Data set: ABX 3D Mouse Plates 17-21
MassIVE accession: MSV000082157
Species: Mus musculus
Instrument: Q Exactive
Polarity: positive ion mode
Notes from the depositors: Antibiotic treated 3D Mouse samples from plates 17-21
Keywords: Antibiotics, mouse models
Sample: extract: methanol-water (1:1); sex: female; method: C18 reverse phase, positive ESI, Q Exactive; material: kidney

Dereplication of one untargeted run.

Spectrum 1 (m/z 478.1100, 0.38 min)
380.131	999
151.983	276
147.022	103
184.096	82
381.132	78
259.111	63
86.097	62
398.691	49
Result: The ion is best explained as C19H18F2N7O4S+.
Annotated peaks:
  86.097 C5H12N+

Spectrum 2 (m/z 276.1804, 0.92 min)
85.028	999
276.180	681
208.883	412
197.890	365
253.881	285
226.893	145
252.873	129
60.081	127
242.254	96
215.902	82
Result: Level 3: CAR 6:0;O | C13H25NO5 | [M+H]+.
Annotated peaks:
  276.180 C13H26NO5+ precursor
  85.028 C4H5O2+ loss of C9H21NO3
  60.081 C3H10N+

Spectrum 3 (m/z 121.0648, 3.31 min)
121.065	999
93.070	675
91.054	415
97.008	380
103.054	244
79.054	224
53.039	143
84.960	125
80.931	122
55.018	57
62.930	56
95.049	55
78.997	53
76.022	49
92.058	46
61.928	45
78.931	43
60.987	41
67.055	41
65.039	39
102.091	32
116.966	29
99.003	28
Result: Composition C8H9O+; not identified further.
Annotated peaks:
  121.065 C8H9O+ precursor
  103.054 C8H7+ loss of H2O
  95.049 C6H7O+ loss of C2H2
  93.070 C7H9+ loss of CO
  91.054 C7H7+ loss of CH2O
  79.054 C6H7+ loss of C2H2O
  67.055 C5H7+ loss of C3H2O
  65.039 C5H5+ loss of C3H4O
  55.018 C3H3O+ loss of C5H6
  53.039 C4H5+ loss of C4H4O

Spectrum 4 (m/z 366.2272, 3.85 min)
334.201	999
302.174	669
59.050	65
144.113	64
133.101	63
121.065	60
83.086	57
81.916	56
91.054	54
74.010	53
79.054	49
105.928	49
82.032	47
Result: C20H32NO5+; most likely C20H31NO5 as [M+H]+. No structure assigned.
Annotated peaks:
  334.201 C19H28NO4+ loss of CH4O
  302.174 C18H24NO3+ loss of C2H8O2
  133.101 C10H13+
  121.065 C8H9O+
  91.054 C7H7+
  83.086 C6H11+
  79.054 C6H7+
  59.050 C3H7O+

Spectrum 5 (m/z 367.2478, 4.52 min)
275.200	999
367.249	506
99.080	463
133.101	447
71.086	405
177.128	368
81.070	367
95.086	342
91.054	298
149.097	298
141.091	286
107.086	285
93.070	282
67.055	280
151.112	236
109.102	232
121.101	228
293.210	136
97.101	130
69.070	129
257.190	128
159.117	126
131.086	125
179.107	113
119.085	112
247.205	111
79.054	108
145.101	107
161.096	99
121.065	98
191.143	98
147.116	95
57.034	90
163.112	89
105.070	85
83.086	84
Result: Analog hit: MG 18:3 | [M+H]+ | delta +13.9793 | +O -H2. Formula C21H34O5, [M+H]+. The formula is firmer than the structure.
Annotated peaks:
  367.249 C21H35O5+ precursor
  275.200 C18H27O2+ loss of C3H8O3
  257.190 C18H25O+ loss of C3H10O4
  247.205 C17H27O+ loss of C4H8O4
  191.143 C13H19O+ loss of C8H16O4
  177.128 C12H17O+ loss of C9H18O4
  163.112 C11H15O+
  161.096 C11H13O+
  159.117 C12H15+
  151.112 C10H15O+
  149.097 C10H13O+
  147.116 C11H15+
  145.101 C11H13+
  133.101 C10H13+
  131.086 C10H11+
  121.101 C9H13+
  121.065 C8H9O+
  119.085 C9H11+
  109.102 C8H13+
  107.086 C8H11+
  105.070 C8H9+
  99.080 C6H11O+
  97.101 C7H13+
  95.086 C7H11+
  93.070 C7H9+
  91.054 C7H7+
  83.086 C6H11+
  81.070 C6H9+
  79.054 C6H7+
  69.070 C5H9+
  67.055 C5H7+
  57.034 C3H5O+

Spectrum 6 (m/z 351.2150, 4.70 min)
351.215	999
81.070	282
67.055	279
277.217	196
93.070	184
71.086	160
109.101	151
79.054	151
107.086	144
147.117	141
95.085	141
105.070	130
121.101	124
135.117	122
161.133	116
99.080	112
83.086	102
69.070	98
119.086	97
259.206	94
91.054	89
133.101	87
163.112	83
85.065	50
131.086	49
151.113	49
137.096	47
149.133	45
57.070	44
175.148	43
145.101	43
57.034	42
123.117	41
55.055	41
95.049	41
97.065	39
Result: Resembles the [M+H-H2O]+ spectrum of Prostaglandin H1 (CCCCCC(O)C=CC1C2CC(OO2)C1CCCCCCC(=O)O, m/z 337.2373); the precursor differs by +O -H2. That gives C20H31O5+. The scaffold is a hypothesis.
Annotated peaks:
  351.215 C20H31O5+ precursor
  163.112 C11H15O+ loss of C9H16O4
  161.133 C12H17+ loss of C8H14O5
  149.133 C11H17+
  147.117 C11H15+
  145.101 C11H13+
  137.096 C9H13O+
  135.117 C10H15+
  133.101 C10H13+
  131.086 C10H11+
  123.117 C9H15+
  121.101 C9H13+
  119.086 C9H11+
  109.101 C8H13+
  107.086 C8H11+
  105.070 C8H9+
  97.065 C6H9O+
  95.085 C7H11+
  95.049 C6H7O+
  93.070 C7H9+
  91.054 C7H7+
  85.065 C5H9O+
  83.086 C6H11+
  81.070 C6H9+
  79.054 C6H7+
  69.070 C5H9+
  67.055 C5H7+
  57.070 C4H9+
  55.055 C4H7+

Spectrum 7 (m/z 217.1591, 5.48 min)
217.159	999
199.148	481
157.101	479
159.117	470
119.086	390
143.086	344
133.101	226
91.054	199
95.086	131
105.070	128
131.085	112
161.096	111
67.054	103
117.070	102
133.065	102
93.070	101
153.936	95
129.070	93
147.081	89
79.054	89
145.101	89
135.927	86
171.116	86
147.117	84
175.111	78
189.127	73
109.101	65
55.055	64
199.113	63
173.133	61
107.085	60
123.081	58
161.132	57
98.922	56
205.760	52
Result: Composition C15H21O+; not identified further.
Annotated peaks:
  217.159 C15H21O+ precursor
  199.148 C15H19+ loss of H2O
  189.127 C13H17O+ loss of C2H4
  175.111 C12H15O+ loss of C3H6
  173.133 C13H17+ loss of C2H4O
  171.116 C13H15+ loss of C2H6O
  161.132 C12H17+ loss of C3H4O
  161.096 C11H13O+ loss of C4H8
  159.117 C12H15+ loss of C3H6O
  157.101 C12H13+ loss of C3H8O
  147.117 C11H15+ loss of C4H6O
  147.081 C10H11O+ loss of C5H10
  145.101 C11H13+ loss of C4H8O
  143.086 C11H11+ loss of C4H10O
  133.101 C10H13+ loss of C5H8O
  133.065 C9H9O+ loss of C6H12
  131.085 C10H11+ loss of C5H10O
  129.070 C10H9+ loss of C5H12O
  123.081 C8H11O+ loss of C7H10
  119.086 C9H11+ loss of C6H10O
  117.070 C9H9+ loss of C6H12O
  109.101 C8H13+ loss of C7H8O
  107.085 C8H11+ loss of C7H10O
  105.070 C8H9+ loss of C7H12O
  95.086 C7H11+ loss of C8H10O
  93.070 C7H9+ loss of C8H12O
  91.054 C7H7+ loss of C8H14O
  79.054 C6H7+ loss of C9H14O
  67.054 C5H7+ loss of C10H14O
  55.055 C4H7+ loss of C11H14O

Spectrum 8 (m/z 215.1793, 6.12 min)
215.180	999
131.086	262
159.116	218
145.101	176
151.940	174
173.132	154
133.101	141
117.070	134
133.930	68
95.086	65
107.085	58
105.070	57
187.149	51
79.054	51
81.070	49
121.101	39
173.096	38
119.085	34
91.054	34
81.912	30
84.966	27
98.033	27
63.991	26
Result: Composition C16H23+; not identified further.
Annotated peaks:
  215.180 C16H23+ precursor
  187.149 C14H19+ loss of C2H4
  173.132 C13H17+ loss of C3H6
  159.116 C12H15+ loss of C4H8
  145.101 C11H13+ loss of C5H10
  133.101 C10H13+ loss of C6H10
  131.086 C10H11+ loss of C6H12
  121.101 C9H13+ loss of C7H10
  119.085 C9H11+ loss of C7H12
  117.070 C9H9+ loss of C7H14
  107.085 C8H11+ loss of C8H12
  105.070 C8H9+ loss of C8H14
  95.086 C7H11+ loss of C9H12
  91.054 C7H7+ loss of C9H16
  81.070 C6H9+ loss of C10H14
  79.054 C6H7+ loss of C10H16

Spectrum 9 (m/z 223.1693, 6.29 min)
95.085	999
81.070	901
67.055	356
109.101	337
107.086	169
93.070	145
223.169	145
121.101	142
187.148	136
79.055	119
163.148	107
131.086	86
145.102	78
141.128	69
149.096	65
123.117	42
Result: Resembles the [M+H-H2O]+ spectrum of FA 20:2;O (m/z 307.2632); the precursor differs by -C6H12. That gives C14H23O2+. The formula is firmer than the structure.
Annotated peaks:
  223.169 C14H23O2+ precursor
  187.148 C14H19+ loss of 2 H2O
  163.148 C12H19+ loss of C2H4O2
  149.096 C10H13O+ loss of C4H10O
  145.102 C11H13+ loss of C3H10O2
  123.117 C9H15+ loss of C5H8O2
  121.101 C9H13+ loss of C5H10O2
  109.101 C8H13+ loss of C6H10O2
  107.086 C8H11+ loss of C6H12O2
  95.085 C7H11+ loss of C7H12O2
  93.070 C7H9+ loss of C7H14O2
  81.070 C6H9+ loss of C8H14O2
  79.055 C6H7+ loss of C8H16O2
  67.055 C5H7+ loss of C9H16O2

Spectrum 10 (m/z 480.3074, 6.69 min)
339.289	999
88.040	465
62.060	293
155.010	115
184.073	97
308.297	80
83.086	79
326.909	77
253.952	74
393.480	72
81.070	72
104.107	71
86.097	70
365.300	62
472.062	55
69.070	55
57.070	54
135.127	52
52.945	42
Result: Composition C23H47NO7P+; not identified further.
Annotated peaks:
  339.289 C21H39O3+ loss of C2H8NO4P
  184.073 C5H15NO4P+
  155.010 C3H8O5P+
  104.107 C5H14NO+
  88.040 C3H6NO2+
  86.097 C5H12N+
  83.086 C6H11+
  81.070 C6H9+
  69.070 C5H9+
  62.060 C2H8NO+
  57.070 C4H9+
